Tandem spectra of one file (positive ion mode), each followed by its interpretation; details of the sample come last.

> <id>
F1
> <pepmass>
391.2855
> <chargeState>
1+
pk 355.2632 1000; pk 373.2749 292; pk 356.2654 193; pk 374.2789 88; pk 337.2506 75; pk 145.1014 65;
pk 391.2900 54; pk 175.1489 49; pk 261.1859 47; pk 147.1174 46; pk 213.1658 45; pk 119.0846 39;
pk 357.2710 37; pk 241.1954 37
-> Composition C24H39O4+; not identified further. Likely class: Steroids and steroid derivatives. RT = 3.9 min.
Assigned peaks: 373.2749: C24H37O3+ (H2O lost); 355.2632: C24H35O2+ (2 H2O lost); 337.2506: C24H33O+ (3 H2O lost); 261.1859: C17H25O2+; 175.1489: C13H19+; 147.1174: C11H15+; 145.1014: C11H13+

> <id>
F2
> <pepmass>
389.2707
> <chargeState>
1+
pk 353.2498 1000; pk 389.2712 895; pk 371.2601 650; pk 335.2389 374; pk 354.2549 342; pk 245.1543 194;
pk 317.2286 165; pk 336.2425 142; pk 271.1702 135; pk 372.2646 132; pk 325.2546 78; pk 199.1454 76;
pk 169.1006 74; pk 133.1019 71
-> Composition C24H37O4+; not identified further. Likely class: Steroids and steroid derivatives. RT = 4.2 min.
Assigned peaks: 389.2712: C24H37O4+ precursor; 371.2601: C24H35O3+ (H2O lost); 353.2498: C24H33O2+ (2 H2O lost); 335.2389: C24H31O+ (3 H2O lost); 325.2546: C23H33O+ (CH2O2 + H2O lost); 317.2286: C24H29+ (H8O4 lost); 271.1702: C18H23O2+; 245.1543: C16H21O2+; 169.1006: C13H13+; 133.1019: C10H13+

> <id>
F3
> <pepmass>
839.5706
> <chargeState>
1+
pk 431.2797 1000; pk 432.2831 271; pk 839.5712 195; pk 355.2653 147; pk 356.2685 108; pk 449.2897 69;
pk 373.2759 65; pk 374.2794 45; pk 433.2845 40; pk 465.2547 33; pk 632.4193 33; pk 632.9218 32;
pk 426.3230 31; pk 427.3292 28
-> Composition C48H80NaO10+; not identified further. Likely class: Steroids and steroid derivatives. RT = 4.5 min.
Assigned peaks: 839.5712: C48H80NaO10+ precursor; 373.2759: C24H37O3+; 355.2653: C24H35O2+

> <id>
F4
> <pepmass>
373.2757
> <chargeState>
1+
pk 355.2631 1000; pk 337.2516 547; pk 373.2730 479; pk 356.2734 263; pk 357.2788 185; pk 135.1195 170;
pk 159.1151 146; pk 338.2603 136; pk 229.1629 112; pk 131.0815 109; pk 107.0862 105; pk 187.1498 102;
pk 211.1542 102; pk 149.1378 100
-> Composition C24H37O3+; not identified further. RT = 5.3 min.
Assigned peaks: 373.2730: C24H37O3+ precursor; 355.2631: C24H35O2+ (H2O lost); 337.2516: C24H33O+ (2 H2O lost); 107.0862: C8H11+

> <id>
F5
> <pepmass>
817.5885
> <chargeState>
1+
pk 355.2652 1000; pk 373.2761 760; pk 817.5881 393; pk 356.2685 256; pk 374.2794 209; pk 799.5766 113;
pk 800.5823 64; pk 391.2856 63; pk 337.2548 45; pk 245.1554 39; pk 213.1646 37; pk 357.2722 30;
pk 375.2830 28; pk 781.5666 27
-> Composition C48H81O10+; not identified further. Likely class: Steroids and steroid derivatives. RT = 4.5 min.
Assigned peaks: 817.5881: C48H81O10+ precursor; 799.5766: C48H79O9+ (H2O lost); 391.2856: C24H39O4+; 373.2761: C24H37O3+; 355.2652: C24H35O2+; 337.2548: C24H33O+

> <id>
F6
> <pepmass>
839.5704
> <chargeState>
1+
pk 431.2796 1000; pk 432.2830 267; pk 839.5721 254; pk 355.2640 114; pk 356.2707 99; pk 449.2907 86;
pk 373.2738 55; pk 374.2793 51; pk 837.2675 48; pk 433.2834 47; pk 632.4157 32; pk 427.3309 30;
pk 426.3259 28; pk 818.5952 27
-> Composition C48H80NaO10+; not identified further. Likely class: Steroids and steroid derivatives. RT = 4.6 min.
Assigned peaks: 839.5721: C48H80NaO10+ precursor; 355.2640: C24H35O2+

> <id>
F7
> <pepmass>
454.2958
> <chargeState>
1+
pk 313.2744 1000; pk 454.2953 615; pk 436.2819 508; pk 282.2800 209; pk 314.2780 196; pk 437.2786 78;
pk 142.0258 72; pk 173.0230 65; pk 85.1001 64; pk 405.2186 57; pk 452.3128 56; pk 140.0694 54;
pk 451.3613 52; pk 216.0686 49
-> Lipid: LPE 16:0 (C21H44NO7P, [M+H]+). RT = 6.0 min.
Assigned peaks: 454.2953: C21H45NO7P+ precursor; 436.2819: C21H43NO6P+ (H2O lost); 313.2744: C19H37O3+; 282.2800: C18H36NO+; 142.0258: C2H9NO4P+; 140.0694: C7H10NO2+; 85.1001: C6H13+

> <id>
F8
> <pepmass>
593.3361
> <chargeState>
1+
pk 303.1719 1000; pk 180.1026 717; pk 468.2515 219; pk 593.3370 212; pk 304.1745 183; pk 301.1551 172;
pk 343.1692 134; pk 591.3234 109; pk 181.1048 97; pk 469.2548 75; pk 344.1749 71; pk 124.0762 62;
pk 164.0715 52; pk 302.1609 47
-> Ion C33H45N4O6+, likely [M+H]+ of C33H44N4O6; structure open. Likely class: Tetrapyrroles and derivatives. RT = 4.7 min.
Assigned peaks: 593.3370: C33H45N4O6+ precursor; 344.1749: C22H22N3O+; 343.1692: C24H23O2+; 303.1719: C17H23N2O3+; 301.1551: C17H21N2O3+; 180.1026: C10H14NO2+; 164.0715: C9H10NO2+; 124.0762: C7H10NO+
Candidates for C33H44N4O6 [M+H]+, with the chance of each: Urobilinogen, CCC1=C(C)C(Cc2[nH]c(Cc3[nH]c(CC4NC(=O)C(C)=C4CC)c(C)c3CCC(=O)O)c(CCC(=O)O)c2C)NC1=O (0.47); CCC1=C(C)C(Cc2[nH]c(Cc3[nH]c(CC4NC(=O)C(CC)=C4C)c(C)c3CCC(=O)O)c(CCC(=O)O)c2C)NC1=O (0.14); not listed (0.39)

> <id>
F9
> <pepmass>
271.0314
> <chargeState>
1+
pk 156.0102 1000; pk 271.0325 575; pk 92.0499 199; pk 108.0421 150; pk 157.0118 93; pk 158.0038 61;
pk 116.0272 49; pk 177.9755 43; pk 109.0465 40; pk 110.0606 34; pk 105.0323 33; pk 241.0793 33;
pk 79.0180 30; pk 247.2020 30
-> [M+H]+ of C9H10N4O2S2. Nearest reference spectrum sulfamethizole, Cc1nnc(NS(=O)(=O)c2ccc(N)cc2)s1; the fit is partial, so an isomer is as likely. (Benzenoids / Benzene and substituted derivatives). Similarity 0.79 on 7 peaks. RT = 2.1 min.
Assigned peaks: 271.0325: C9H11N4O2S2+ precursor; 116.0272: C3H6N3S+; 92.0499: C6H6N+

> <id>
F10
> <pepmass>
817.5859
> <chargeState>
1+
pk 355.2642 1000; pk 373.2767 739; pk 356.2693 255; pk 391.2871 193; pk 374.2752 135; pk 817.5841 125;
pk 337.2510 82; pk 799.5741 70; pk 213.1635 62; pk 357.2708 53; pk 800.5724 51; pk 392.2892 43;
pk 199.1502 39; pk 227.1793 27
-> Composition C48H81O10+; not identified further. Likely class: Steroids and steroid derivatives. RT = 3.9 min.
Assigned peaks: 817.5841: C48H81O10+ precursor; 799.5741: C48H79O9+ (H2O lost); 391.2871: C24H39O4+; 373.2767: C24H37O3+; 355.2642: C24H35O2+; 337.2510: C24H33O+; 213.1635: C16H21+
Candidates for C24H40O5 [2M+H]+, with the chance of each: cholic acid, CC(CCC(=O)O)C1CCC2C3C(O)CC4CC(O)CCC4(C)C3CC(O)C12C (0.30); not listed (0.70)

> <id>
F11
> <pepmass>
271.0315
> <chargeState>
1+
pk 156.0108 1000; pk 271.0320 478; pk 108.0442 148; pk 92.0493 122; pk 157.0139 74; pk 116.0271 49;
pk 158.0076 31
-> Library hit: sulfamethizole; C9H10N4O2S2; [M+H]+; Cc1nnc(NS(=O)(=O)c2ccc(N)cc2)s1. (Benzenoids / Benzene and substituted derivatives). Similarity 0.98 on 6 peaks. RT = 2.2 min.
Assigned peaks: 271.0320: C9H11N4O2S2+ precursor; 156.0108: C6H6NO2S+; 116.0271: C3H6N3S+; 108.0442: C6H6NO+; 92.0493: C6H6N+

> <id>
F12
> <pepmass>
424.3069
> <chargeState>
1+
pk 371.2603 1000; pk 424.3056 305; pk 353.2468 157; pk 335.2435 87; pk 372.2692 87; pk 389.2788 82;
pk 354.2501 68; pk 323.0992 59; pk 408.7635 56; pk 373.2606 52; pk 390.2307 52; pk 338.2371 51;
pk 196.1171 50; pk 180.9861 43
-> Composition C24H42NO5+; not identified further. Likely class: Steroids and steroid derivatives. RT = 4.5 min.
Assigned peaks: 424.3056: C24H42NO5+ precursor; 371.2603: C24H35O3+ (2 H2O + NH3 lost); 353.2468: C24H33O2+ (H9NO3 lost); 196.1171: C7H18NO5+
Candidates for C24H38O5 [M+NH4]+, with the chance of each: 3-alpha-7-beta-12-keto, CC(CCC(=O)O)C1CCC2C3C(O)CC4CC(O)CCC4(C)C3CC(=O)C12C (0.23); 7-Ketodeoxycholic acid, CC(CCC(=O)O)C1CCC2C3C(=O)CC4CC(O)CCC4(C)C3CC(O)C12C (0.11); 3-Dehydrocholic acid, CC(CCC(=O)O)C1CCC2C3C(O)CC4CC(=O)CCC4(C)C3CC(O)C12C (0.04); not listed (0.62)

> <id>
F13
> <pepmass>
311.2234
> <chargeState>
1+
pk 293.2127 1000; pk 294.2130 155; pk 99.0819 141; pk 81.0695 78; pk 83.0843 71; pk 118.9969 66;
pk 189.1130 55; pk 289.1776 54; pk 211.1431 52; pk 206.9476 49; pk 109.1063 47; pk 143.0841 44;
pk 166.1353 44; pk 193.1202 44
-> Ion C18H31O4+, likely [M+H]+ of C18H30O4; structure open. RT = 5.5 min.
Assigned peaks: 293.2127: C18H29O3+ (H2O lost); 189.1130: C9H17O4+; 83.0843: C6H11+; 81.0695: C6H9+

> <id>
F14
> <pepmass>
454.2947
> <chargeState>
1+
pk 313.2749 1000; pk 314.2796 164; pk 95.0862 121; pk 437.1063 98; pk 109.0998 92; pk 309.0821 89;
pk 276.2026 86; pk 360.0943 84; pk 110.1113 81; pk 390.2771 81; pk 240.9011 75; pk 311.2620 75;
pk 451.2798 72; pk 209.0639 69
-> lysophosphatidylethanolamine; LPE 16:0; C21H44NO7P; [M+H]+. RT = 5.8 min.
Assigned peaks: 390.2771: C20H41NO4P+ (CH2O2 + H2O lost); 313.2749: C19H37O3+; 95.0862: C7H11+

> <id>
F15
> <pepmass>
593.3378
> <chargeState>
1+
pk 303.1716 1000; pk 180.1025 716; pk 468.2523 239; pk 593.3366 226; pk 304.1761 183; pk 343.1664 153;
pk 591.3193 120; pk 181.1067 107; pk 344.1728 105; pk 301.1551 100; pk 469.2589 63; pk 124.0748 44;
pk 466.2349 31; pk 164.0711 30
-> Ion C33H45N4O6+, likely [M+H]+ of C33H44N4O6; structure open. Likely class: Tetrapyrroles and derivatives. RT = 4.7 min.
Assigned peaks: 593.3366: C33H45N4O6+ precursor; 469.2589: C28H37O6+; 343.1664: C19H23N2O4+; 303.1716: C17H23N2O3+; 301.1551: C17H21N2O3+; 180.1025: C10H14NO2+; 124.0748: C7H10NO+
Candidates for C33H44N4O6 [M+H]+, with the chance of each: Urobilinogen, CCC1=C(C)C(Cc2[nH]c(Cc3[nH]c(CC4NC(=O)C(C)=C4CC)c(C)c3CCC(=O)O)c(CCC(=O)O)c2C)NC1=O (0.47); CCC1=C(C)C(Cc2[nH]c(Cc3[nH]c(CC4NC(=O)C(CC)=C4C)c(C)c3CCC(=O)O)c(CCC(=O)O)c2C)NC1=O (0.14); not listed (0.39)

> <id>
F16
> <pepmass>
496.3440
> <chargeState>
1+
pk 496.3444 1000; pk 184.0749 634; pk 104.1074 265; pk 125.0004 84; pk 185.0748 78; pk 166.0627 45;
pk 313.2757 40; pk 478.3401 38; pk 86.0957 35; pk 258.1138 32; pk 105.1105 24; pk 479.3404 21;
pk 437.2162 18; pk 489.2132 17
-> [M+H]+ of C24H50NO7P. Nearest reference: LPC 16:0; the fit is partial. (lysophosphatidylcholine). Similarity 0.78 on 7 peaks. RT = 6.2 min.
Assigned peaks: 496.3444: C24H51NO7P+ precursor; 313.2757: C19H37O3+; 166.0627: C5H13NO3P+; 125.0004: C2H6O4P+; 104.1074: C5H14NO+; 86.0957: C5H12N+

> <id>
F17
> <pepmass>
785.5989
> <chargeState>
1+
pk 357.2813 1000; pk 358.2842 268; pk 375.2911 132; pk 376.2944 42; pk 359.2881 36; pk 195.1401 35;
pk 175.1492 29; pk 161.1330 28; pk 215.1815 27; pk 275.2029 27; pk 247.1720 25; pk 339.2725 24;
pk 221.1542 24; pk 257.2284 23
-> Composition C48H81O8+; not identified further. Likely class: Steroids and steroid derivatives. RT = 5.2 min.
Assigned peaks: 375.2911: C24H39O3+; 357.2813: C24H37O2+

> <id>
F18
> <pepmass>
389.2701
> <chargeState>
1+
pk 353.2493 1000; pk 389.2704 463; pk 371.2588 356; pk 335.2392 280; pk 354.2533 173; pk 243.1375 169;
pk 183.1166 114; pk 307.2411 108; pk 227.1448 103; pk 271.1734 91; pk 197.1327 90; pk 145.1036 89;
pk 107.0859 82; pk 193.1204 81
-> Composition C24H37O4+; not identified further. Likely class: Steroids and steroid derivatives. RT = 4.2 min.
Assigned peaks: 389.2704: C24H37O4+ precursor; 371.2588: C24H35O3+ (H2O lost); 353.2493: C24H33O2+ (2 H2O lost); 335.2392: C24H31O+ (3 H2O lost); 307.2411: C23H31+ (CH6O4 lost); 243.1375: C16H19O2+; 227.1448: C16H19O+; 197.1327: C15H17+; 183.1166: C14H15+; 107.0859: C8H11+

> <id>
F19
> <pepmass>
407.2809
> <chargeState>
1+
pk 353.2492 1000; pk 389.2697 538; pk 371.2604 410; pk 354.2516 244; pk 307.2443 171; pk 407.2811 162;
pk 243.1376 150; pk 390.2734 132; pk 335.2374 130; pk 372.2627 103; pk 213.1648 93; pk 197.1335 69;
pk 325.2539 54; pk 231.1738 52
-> Tentative: 3-alpha-7-beta-12-keto (C24H38O5, [M+H]+), CC(CCC(=O)O)C1CCC2C3C(O)CC4CC(O)CCC4(C)C3CC(=O)C12C, or a close isomer. Belongs to Lipids and lipid-like molecules / Steroids and steroid derivatives. RT = 4.3 min.
Assigned peaks: 407.2811: C24H39O5+ precursor; 389.2697: C24H37O4+ (H2O lost); 371.2604: C24H35O3+ (2 H2O lost); 353.2492: C24H33O2+ (3 H2O lost); 335.2374: C24H31O+ (H8O4 lost); 325.2539: C23H33O+ (CH6O4 lost); 307.2443: C23H31+; 231.1738: C16H23O+; 213.1648: C16H21+; 197.1335: C15H17+

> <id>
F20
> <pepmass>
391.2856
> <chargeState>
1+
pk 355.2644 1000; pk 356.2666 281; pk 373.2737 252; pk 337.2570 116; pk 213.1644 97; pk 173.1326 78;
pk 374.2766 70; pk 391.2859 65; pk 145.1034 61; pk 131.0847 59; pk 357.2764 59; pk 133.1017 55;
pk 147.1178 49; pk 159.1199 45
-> Composition C24H39O4+; not identified further. Likely class: Steroids and steroid derivatives. RT = 3.9 min.
Assigned peaks: 391.2859: C24H39O4+ precursor; 373.2737: C24H37O3+ (H2O lost); 355.2644: C24H35O2+ (2 H2O lost); 213.1644: C16H21+; 173.1326: C13H17+; 147.1178: C11H15+; 133.1017: C10H13+; 131.0847: C10H11+

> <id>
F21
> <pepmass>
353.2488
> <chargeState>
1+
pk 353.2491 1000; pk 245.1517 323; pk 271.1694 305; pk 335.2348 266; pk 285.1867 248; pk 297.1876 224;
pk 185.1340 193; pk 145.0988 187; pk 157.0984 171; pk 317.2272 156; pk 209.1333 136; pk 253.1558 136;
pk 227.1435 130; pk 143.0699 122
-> Composition C24H33O2+; not identified further. Likely class: Steroids and steroid derivatives. Possibly formed in the source. RT = 4.2 min.
Assigned peaks: 353.2491: C24H33O2+ precursor; 335.2348: C24H31O+ (H2O lost); 317.2272: C24H29+ (2 H2O lost); 285.1867: C19H25O2+ (C5H8 lost); 271.1694: C18H23O2+ (C6H10 lost); 245.1517: C16H21O2+; 227.1435: C16H19O+; 209.1333: C16H17+; 185.1340: C14H17+

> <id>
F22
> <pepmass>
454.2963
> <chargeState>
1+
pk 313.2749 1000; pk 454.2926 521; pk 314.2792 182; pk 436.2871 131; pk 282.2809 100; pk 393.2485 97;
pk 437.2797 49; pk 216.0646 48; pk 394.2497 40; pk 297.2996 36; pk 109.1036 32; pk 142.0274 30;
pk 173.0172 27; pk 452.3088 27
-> Composition C21H45NO7P+; not identified further. Likely class: Glycerophospholipids. RT = 6.0 min.
Assigned peaks: 454.2926: C21H45NO7P+ precursor; 313.2749: C19H37O3+; 282.2809: C18H36NO+

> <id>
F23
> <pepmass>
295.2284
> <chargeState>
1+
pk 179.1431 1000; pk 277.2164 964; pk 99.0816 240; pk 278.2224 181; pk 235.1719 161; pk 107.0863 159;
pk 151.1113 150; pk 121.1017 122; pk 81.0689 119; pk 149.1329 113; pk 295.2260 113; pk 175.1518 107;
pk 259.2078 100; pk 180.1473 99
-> Level 3: C18H30O3 | [M+H]+ | FA 18:3;O or isomer. Only the carbons, unsaturation and extra oxygens of the chain are known. Belongs to fatty acid. RT = 5.9 min.
Assigned peaks: 295.2260: C18H31O3+ precursor; 277.2164: C18H29O2+ (H2O lost); 259.2078: C18H27O+ (2 H2O lost); 179.1431: C12H19O+; 151.1113: C10H15O+; 149.1329: C11H17+; 121.1017: C9H13+; 107.0863: C8H11+; 99.0816: C6H11O+; 81.0689: C6H9+

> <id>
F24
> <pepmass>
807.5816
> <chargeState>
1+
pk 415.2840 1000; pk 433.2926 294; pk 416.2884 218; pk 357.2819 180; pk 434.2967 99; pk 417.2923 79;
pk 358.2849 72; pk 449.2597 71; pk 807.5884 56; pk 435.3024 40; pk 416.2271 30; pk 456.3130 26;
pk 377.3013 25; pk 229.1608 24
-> Composition C48H80NaO8+; not identified further. Likely class: Steroids and steroid derivatives. RT = 5.2 min.
Assigned peaks: 357.2819: C24H37O2+

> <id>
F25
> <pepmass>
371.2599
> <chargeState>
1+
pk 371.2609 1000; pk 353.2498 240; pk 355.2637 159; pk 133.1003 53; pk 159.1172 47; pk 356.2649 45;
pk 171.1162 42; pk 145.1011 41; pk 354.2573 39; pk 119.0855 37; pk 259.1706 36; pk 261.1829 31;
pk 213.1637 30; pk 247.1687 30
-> Composition C24H35O3+; not identified further. Likely class: Steroids and steroid derivatives. RT = 4.5 min.
Assigned peaks: 371.2609: C24H35O3+ precursor; 353.2498: C24H33O2+ (H2O lost); 259.1706: C17H23O2+; 247.1687: C16H23O2+; 213.1637: C16H21+; 171.1162: C13H15+; 159.1172: C12H15+; 145.1011: C11H13+; 133.1003: C10H13+; 119.0855: C9H11+

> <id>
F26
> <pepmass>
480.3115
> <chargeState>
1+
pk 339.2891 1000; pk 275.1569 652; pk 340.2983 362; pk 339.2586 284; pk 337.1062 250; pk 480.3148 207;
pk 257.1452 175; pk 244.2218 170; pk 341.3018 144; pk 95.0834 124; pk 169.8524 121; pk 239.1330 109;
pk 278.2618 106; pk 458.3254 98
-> Lipid: LPE 18:1 (C23H46NO7P, [M+H]+). RT = 6.1 min.
Assigned peaks: 339.2891: C21H39O3+

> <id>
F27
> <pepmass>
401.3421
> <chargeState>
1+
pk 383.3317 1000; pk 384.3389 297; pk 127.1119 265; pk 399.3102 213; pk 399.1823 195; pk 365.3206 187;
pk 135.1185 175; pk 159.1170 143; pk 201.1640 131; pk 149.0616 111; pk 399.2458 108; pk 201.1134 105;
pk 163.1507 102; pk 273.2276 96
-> Composition C27H45O2+; not identified further. Likely class: Steroids and steroid derivatives. RT = 5.3 min.
Assigned peaks: 383.3317: C27H43O+ (H2O lost); 365.3206: C27H41+ (2 H2O lost); 201.1640: C15H21+; 159.1170: C12H15+; 127.1119: C8H15O+
Candidates, with the chance of each: alfacalcidol, C=C1C(=CC=C2CCCC3(C)C2CCC3C(C)CCCC(C)C)CC(O)CC1O as [M+H]+ (0.35); cholesta-5,7-dien-3beta,25-diol, CC(CCCC(C)(C)O)C1CCC2C3=CC=C4CC(O)CCC4(C)C3CCC21C as [M+H]+ (0.09); 20,22-dihydroxycholesterol, CC(C)CCC(O)C(C)(O)C1CCC2C3CC=C4CC(O)CCC4(C)C3CCC21C as [M+H-H2O]+ (0.08); 3beta-hydroxy-5-cholesten-26-al, CC(C=O)CCCC(C)C1CCC2C3CC=C4CC(O)CCC4(C)C3CCC12C as [M+H]+ (0.06); 25-epoxycholesterol, CC(CCC1OC1(C)C)C1CCC2C3CC=C4CC(O)CCC4(C)C3CCC12C as [M+H]+ (0.05); not listed (0.37)

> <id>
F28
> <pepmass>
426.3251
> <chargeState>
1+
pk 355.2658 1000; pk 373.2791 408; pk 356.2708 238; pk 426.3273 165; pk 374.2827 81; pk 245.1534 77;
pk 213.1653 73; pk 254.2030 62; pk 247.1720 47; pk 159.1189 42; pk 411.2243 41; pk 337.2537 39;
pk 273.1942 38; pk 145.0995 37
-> cholic acid, CC(CCC(=O)O)C1CCC2C3C(O)CC4CC(O)CCC4(C)C3CC(O)C12C or a close isomer (C24H40O5, [M+NH4]+). Likely class: Steroids and steroid derivatives. RT = 4.6 min.
Assigned peaks: 355.2658: C24H35O2+ (H9NO3 lost); 213.1653: C16H21+
Candidates for C24H40O5 [M+NH4]+, with the chance of each: cholic acid, CC(CCC(=O)O)C1CCC2C3C(O)CC4CC(O)CCC4(C)C3CC(O)C12C (0.44); Muricholic acid, CC(CCC(=O)O)C1CCC2C3C(O)C(O)C4CC(O)CCC4(C)C3CCC12C (0.10); CC(CCC(=O)O)C1C(O)CC2C3C(O)CC4CCCCC4(C)C3CC(O)C21C (0.07); CC(CCC(=O)O)C1CC(O)C2C3CCC4CC(O)CCC4(C)C3C(O)CC12C (0.05); 1,3,12-Trihydroxycholan-24-oic acid, CC(CCC(=O)O)C1CCC2C3CCC4CC(O)CC(O)C4(C)C3CC(O)C12C (0.04); not listed (0.30)

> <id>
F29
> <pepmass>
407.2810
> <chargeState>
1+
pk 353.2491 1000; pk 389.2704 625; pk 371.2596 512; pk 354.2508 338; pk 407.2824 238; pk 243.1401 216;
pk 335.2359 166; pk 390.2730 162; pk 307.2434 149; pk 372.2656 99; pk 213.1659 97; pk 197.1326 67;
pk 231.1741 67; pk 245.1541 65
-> Tentative: 3-alpha-7-beta-12-keto (C24H38O5, [M+H]+), CC(CCC(=O)O)C1CCC2C3C(O)CC4CC(O)CCC4(C)C3CC(=O)C12C, or a close isomer. Ambiguous: 7-Ketodeoxycholic acid (CC(CCC(=O)O)C1CCC2C3C(=O)CC4CC(O)CCC4(C)C3CC(O)C12C) fits too. (Lipids and lipid-like molecules > Steroids and steroid derivatives). RT = 4.2 min.
Assigned peaks: 407.2824: C24H39O5+ precursor; 389.2704: C24H37O4+ (H2O lost); 371.2596: C24H35O3+ (2 H2O lost); 353.2491: C24H33O2+ (3 H2O lost); 335.2359: C24H31O+ (H8O4 lost); 307.2434: C23H31+; 245.1541: C16H21O2+; 231.1741: C16H23O+; 197.1326: C15H17+

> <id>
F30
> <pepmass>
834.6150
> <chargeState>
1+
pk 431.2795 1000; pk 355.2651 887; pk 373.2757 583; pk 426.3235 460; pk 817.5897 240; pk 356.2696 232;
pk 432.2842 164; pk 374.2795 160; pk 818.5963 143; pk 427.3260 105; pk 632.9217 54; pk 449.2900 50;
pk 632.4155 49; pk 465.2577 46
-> Composition C48H84NO10+; not identified further. Likely class: Steroids and steroid derivatives. RT = 4.6 min.
Assigned peaks: 632.4155: C36H58NO8+; 449.2900: C26H41O6+; 431.2795: C26H39O5+; 426.3235: C24H44NO5+; 373.2757: C24H37O3+; 355.2651: C24H35O2+

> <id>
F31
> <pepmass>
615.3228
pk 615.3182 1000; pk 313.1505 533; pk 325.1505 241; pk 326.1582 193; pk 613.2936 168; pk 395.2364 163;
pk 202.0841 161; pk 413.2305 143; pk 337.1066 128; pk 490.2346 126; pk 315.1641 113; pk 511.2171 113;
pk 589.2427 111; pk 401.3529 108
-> No confident match or formula. RT = 4.7 min

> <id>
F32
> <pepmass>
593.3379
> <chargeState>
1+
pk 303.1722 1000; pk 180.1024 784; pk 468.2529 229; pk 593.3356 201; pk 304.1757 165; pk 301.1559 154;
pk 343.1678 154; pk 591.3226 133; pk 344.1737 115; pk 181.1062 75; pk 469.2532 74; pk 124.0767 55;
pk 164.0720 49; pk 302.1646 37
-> Ion C33H45N4O6+, likely [M+H]+ of C33H44N4O6; structure open. Likely class: Tetrapyrroles and derivatives. RT = 4.7 min.
Assigned peaks: 593.3356: C33H45N4O6+ precursor; 301.1559: C17H21N2O3+; 180.1024: C10H14NO2+; 164.0720: C9H10NO2+; 124.0767: C7H10NO+
Candidates for C33H44N4O6 [M+H]+, with the chance of each: Urobilinogen, CCC1=C(C)C(Cc2[nH]c(Cc3[nH]c(CC4NC(=O)C(C)=C4CC)c(C)c3CCC(=O)O)c(CCC(=O)O)c2C)NC1=O (0.47); CCC1=C(C)C(Cc2[nH]c(Cc3[nH]c(CC4NC(=O)C(CC)=C4C)c(C)c3CCC(=O)O)c(CCC(=O)O)c2C)NC1=O (0.14); not listed (0.39)

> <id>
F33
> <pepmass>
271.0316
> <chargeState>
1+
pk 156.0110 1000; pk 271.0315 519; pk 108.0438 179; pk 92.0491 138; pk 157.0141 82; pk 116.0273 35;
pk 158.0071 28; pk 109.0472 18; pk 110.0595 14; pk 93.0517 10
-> Neutral formula C9H10N4O2S2 ([M+H]+); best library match sulfamethizole, SMILES Cc1nnc(NS(=O)(=O)c2ccc(N)cc2)s1. Belongs to Benzene and substituted derivatives. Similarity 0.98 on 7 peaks. RT = 2.2 min.
Assigned peaks: 271.0315: C9H11N4O2S2+ precursor; 156.0110: C6H6NO2S+; 116.0273: C3H6N3S+; 108.0438: C6H6NO+; 92.0491: C6H6N+

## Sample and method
Source: Homo sapiens
Mass spectrometer: impact
Sample: time: day 2; method: C18 reverse phase, ESI positive, Maxis Impact HD; material: feces; extract: ethanol-water (9:1); clinical group: healthy
Title: Malawi Legume Study
